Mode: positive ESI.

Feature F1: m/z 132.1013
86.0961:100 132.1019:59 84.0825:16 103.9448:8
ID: Ion C6H14NO2+, likely [M+H]+ of C6H13NO2; structure open. (p = 0.92). Retention 6.8 min.
Ranked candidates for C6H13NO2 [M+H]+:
Isoleucine, CCC(C)C(N)C(=O)O 0.30
Leucine, CC(C)CC(N)C(=O)O 0.05
other 0.65

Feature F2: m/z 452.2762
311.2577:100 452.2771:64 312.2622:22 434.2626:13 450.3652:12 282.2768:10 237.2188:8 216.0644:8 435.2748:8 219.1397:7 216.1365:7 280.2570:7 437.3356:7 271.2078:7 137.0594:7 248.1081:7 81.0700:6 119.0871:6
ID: Fragments: 311.2577 C19H35O3+, 282.2768 C18H36NO+. LPE 16:1, C21H42NO7P, [M+H]+; lysophosphatidylethanolamine by its class-specific fragments. Double-bond position and branching are not determined. Retention 6.9 min.

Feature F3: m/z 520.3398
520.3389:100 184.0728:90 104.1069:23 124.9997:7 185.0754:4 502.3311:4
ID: Fragment formulas: 184.0728 C5H15NO4P+, 124.9997 C2H6O4P+, 104.1069 C5H14NO+. Fragments are those of a lysophosphatidylcholine. Mass fits LPC 18:2, C26H50NO7P, as [M+H]+. The chain is known only by its carbons and double bonds. Retention 7.2 min.

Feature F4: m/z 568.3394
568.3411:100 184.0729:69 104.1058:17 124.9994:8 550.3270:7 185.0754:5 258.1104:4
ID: Fragments: 550.3270 C30H49NO6P+, 258.1104 C15H16NO3+, 184.0729 C5H15NO4P+, 124.9994 C2H6O4P+, 104.1058 C5H14NO+. Fragments are those of a lysophosphatidylcholine. Mass fits LPC 22:6, C30H50NO7P, as [M+H]+. Retention 7.2 min.

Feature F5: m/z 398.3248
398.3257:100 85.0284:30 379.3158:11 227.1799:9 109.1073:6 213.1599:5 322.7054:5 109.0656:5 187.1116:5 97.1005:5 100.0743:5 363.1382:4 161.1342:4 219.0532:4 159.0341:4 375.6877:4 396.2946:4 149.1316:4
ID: Fragments: 187.1116 C13H15O+, 100.0743 C5H10NO+, 97.1005 C7H13+, 85.0284 C4H5O2+. Lipid: CAR 16:1 (C23H43NO4, [M+H]+). The chain is known only by its carbons and double bonds. Retention 7.3 min.

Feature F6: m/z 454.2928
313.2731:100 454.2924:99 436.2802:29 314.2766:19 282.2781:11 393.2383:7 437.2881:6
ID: Fragment formulas: 436.2802 C21H43NO6P+, 393.2383 C19H38O6P+, 313.2731 C19H37O3+, 282.2781 C18H36NO+. LPE 16:0, C21H44NO7P, [M+H]+; lysophosphatidylethanolamine by its class-specific fragments. The spectrum gives chain length, not branching or attachment site. Retention 7.4 min.

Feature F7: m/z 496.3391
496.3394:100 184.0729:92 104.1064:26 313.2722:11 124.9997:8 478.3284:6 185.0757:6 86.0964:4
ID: Peaks explained: 478.3284 C24H49NO6P+, 313.2722 C19H37O3+, 184.0729 C5H15NO4P+, 124.9997 C2H6O4P+, 104.1064 C5H14NO+, 86.0964 C5H12N+. LPC 16:0, C24H50NO7P, [M+H]+; lysophosphatidylcholine by its class-specific fragments. Branching and the place of the chain on the backbone are not determined. Retention 7.5 min.

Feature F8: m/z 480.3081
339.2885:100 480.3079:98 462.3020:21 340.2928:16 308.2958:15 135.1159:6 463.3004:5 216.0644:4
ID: Assigned ions: 339.2885 C21H39O3+, 135.1159 C10H15+. Lipid: LPE 18:1 (C23H46NO7P, [M+H]+). Retention 7.6 min.

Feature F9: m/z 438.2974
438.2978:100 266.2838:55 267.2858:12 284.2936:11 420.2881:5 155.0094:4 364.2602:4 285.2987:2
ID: Ion C21H45NO6P+, likely [M+H]+ of C21H44NO6P; structure open. (p = 0.97). Retention 7.7 min.

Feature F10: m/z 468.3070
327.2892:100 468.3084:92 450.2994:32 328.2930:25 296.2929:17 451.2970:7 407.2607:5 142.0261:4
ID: Fragment formulas: 327.2892 C20H39O3+, 296.2929 C19H38NO+, 142.0261 C2H9NO4P+. Fragments are those of a lysophosphatidylethanolamine. Mass fits LPE 17:0, C22H46NO7P, as [M+H]+. Retention 7.8 min.

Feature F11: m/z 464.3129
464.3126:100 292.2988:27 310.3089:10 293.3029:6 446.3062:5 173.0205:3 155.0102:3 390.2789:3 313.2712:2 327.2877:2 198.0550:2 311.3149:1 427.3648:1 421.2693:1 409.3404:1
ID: Main product ions: 310.3089 C20H40NO+, 292.2988 C20H38N+, 173.0205 C3H10O6P+, 155.0102 C3H8O5P+. C23H46NO6P, [M+H]+: LPE O-18:2 or an isomer (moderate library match). Double-bond position and branching are not determined. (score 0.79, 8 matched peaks). Retention 7.9 min.

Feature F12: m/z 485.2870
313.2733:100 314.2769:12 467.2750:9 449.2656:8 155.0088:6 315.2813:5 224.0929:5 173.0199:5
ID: Neutral losses: H4O2 (two waters) to 449.2656. C22H45O9P, seen as [M+H]+: LPG 16:0. Branching and the place of the chain on the backbone are not determined. Retention 7.9 min.

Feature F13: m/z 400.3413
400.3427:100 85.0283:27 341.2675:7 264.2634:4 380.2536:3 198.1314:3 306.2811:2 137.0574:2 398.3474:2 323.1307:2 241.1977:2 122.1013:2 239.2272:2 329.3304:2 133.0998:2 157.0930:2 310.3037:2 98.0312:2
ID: Fragment formulas: 341.2675 C20H37O4+, 85.0283 C4H5O2+. The ion is C23H46NO4+. (p = 0.99). Retention 8.0 min.

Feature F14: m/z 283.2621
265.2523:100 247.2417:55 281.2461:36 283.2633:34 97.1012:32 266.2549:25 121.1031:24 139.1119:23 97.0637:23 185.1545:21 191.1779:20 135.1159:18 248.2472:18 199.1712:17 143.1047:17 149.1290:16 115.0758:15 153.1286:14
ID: Fragment formulas: 265.2523 C18H33O+, 247.2417 C18H31+. The ion is C18H35O2+. (p = 1.00). Retention 8.4 min.

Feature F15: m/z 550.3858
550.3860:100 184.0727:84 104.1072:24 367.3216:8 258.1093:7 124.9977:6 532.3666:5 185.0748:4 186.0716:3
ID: LPC 20:1, C28H56NO7P, [M+H]+; lysophosphatidylcholine by its class-specific fragments. Double-bond position and branching are not determined. Retention 8.6 min.

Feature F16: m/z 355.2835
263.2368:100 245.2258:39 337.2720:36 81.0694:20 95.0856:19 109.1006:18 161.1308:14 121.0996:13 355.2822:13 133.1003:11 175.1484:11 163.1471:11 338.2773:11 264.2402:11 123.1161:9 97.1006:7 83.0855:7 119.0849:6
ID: Main product ions: 337.2720 C21H37O3+, 263.2368 C18H31O+, 245.2258 C18H29+, 81.0694 C6H9+. Lipid MG 18:2 (C21H38O4, [M+H]+), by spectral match. Double-bond position and branching are not determined. Retention 9.0 min.

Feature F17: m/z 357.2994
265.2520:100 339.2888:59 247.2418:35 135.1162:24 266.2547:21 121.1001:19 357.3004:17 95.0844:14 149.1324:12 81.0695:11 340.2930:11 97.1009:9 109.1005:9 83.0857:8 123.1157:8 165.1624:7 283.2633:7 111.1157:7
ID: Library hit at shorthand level: MG 18:1 | C21H40O4 | [M+H]+. The chain is known only by its carbons and double bonds. Retention 9.7 min.

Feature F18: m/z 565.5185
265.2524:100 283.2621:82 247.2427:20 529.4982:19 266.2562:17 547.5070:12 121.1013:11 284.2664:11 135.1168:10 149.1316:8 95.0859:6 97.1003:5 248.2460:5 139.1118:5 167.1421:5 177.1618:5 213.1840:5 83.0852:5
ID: Fragment formulas: 547.5070 C36H67O3+, 529.4982 C36H65O2+, 283.2621 C18H35O2+, 265.2524 C18H33O+, 135.1168 C10H15+, 121.1013 C9H13+. The ion is C36H69O4+. Class: Fatty Acyls. (p = 1.00). Retention 10.5 min.

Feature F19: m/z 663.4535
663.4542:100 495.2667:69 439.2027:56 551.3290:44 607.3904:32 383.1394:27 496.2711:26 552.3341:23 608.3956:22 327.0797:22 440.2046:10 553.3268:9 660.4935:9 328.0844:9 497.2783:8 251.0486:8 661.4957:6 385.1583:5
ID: Neutral losses: C4H8 (butene) to 607.3904. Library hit: Tris(2,4-di-tert-butylphenyl)phosphate; C42H63O4P; [M+H]+; CC(C)(C)c1ccc(OP(=O)(Oc2ccc(C(C)(C)C)cc2C(C)(C)C)Oc2ccc(C(C)(C)C)cc2C(C)(C)C)c(C(C)(C)C)c1. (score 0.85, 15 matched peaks). Retention 11.7 min.

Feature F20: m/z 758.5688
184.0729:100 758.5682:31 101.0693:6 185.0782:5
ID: Lipid: PC 34:2 (C42H80NO8P, [M+H]+). Sum composition; the individual chains are not resolved. Retention 12.0 min.

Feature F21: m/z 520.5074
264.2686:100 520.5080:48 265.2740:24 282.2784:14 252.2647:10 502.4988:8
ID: Fragments: 502.4988 C34H64NO+, 282.2784 C18H36NO+, 264.2686 C18H34N+. ceramide; Cer 18:1;O2/16:0; C34H67NO3; [M+H-H2O]+. Double-bond positions are not determined. Retention 13.8 min.

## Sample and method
Source: Mus musculus
Acquired on: Bruker impact HD (Q-TOF)
Preparation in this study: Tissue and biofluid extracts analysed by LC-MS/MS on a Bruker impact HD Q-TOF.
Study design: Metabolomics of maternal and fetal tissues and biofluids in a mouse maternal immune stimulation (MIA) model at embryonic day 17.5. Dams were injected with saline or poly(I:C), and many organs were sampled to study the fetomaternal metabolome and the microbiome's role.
Time: embryonic day 17.5
Study: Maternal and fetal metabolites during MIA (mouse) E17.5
